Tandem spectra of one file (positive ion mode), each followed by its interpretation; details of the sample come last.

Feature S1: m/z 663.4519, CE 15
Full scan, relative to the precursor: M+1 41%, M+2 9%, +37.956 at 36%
251.047:3 327.078:35[C18H16O4P+] 328.081:6 383.140:37[C22H24O4P+] 384.144:8 385.147:1 439.202:58[C26H32O4P+] 440.205:15 441.209:2 495.264:100[C30H40O4P+] 496.268:30 497.271:5 551.327:43[C34H48O4P+] 552.330:15 553.333:3 607.389:29[C38H56O4P+ (loss of C4H8)] 608.392:12 609.394:2 663.452:14[C42H64O4P+ precursor]
Result: Neutral formula C42H63O4P ([M+H]+); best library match Tris(2,4-di-tert-butylphenyl)phosphate, SMILES O(c1ccc(C(C)(C)C)cc1C(C)(C)C)P(=O)(Oc1ccc(C(C)(C)C)cc1C(C)(C)C)Oc1ccc(C(C)(C)C)cc1C(C)(C)C. Isomers are not excluded. It comes off at 74 s.

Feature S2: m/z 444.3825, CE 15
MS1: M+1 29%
105.069:1[C8H9+] 110.096:1[C7H12N+] 119.086:1[C9H11+] 124.111:1[C8H14N+] 131.085:1[C10H11+] 134.097:1[C9H12N+] 143.085:1[C11H11+] 145.101:1[C11H13+] 148.113:1[C10H14N+] 155.084:1 157.100:1[C12H13+] 159.119:1 171.118:1 183.117:1[C14H15+] 185.132:1[C14H17+] 211.149:1[C16H19+] 214.160:1 222.221:2[C15H28N+] 232.170:1[C15H22NO+] 242.190:1[C17H24N+] 248.234:1 260.201:6[C17H26NO+] 261.202:1 262.252:1[C18H32N+] 272.204:1 398.342:1[C27H44NO+ (loss of C2H6O)] 416.232:1 426.372:11[C29H48NO+ (loss of H2O)] 427.372:2 427.382:1[C29H49NO+•] 444.382:100[C29H50NO2+ precursor]
Result: Best ion formula, uncertain: C29H50NO2+. It comes off at 85 s.

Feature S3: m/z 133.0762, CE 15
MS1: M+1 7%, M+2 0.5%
104.049:2[C7H6N+ (loss of CH3N)] 105.056:1 106.065:11[C7H8N+ (loss of HCN)] 107.068:1 116.050:1 117.046:1 118.053:36[C7H6N2+•] 119.056:3 131.061:12 133.076:100[C8H9N2+ precursor]
Result: Likely formula C8H8N2 ([M+H]+, ion C8H9N2+). It comes off at 94 s.
Possible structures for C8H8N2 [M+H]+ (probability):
- 5-Methylbenzimidazole, Cc1ccc2nc[nH]c2c1 (52%)
- 4-methyl-1H-benzimidazole, Cc1cccc2[nH]cnc12 (8%)
- none of these (40%)

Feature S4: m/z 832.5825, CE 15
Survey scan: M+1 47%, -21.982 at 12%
125.000:5[C2H6O4P+] 184.074:100[C5H15NO4P+] 184.130:2 185.077:5 832.582:17[C48H83NO8P+ precursor]
Result: Likely formula C48H82NO8P ([M+H]+, ion C48H83NO8P+). It comes off at 103 s.

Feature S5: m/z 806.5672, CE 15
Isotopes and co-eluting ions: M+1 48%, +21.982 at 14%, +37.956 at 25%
125.000:6[C2H6O4P+] 184.074:100[C5H15NO4P+] 184.130:3 185.077:5 806.567:16[C46H81NO8P+ precursor]
Result: Likely formula C46H80NO8P ([M+H]+, ion C46H81NO8P+). It comes off at 104 s.

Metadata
Instrument: Waters SYNAPT G2-S
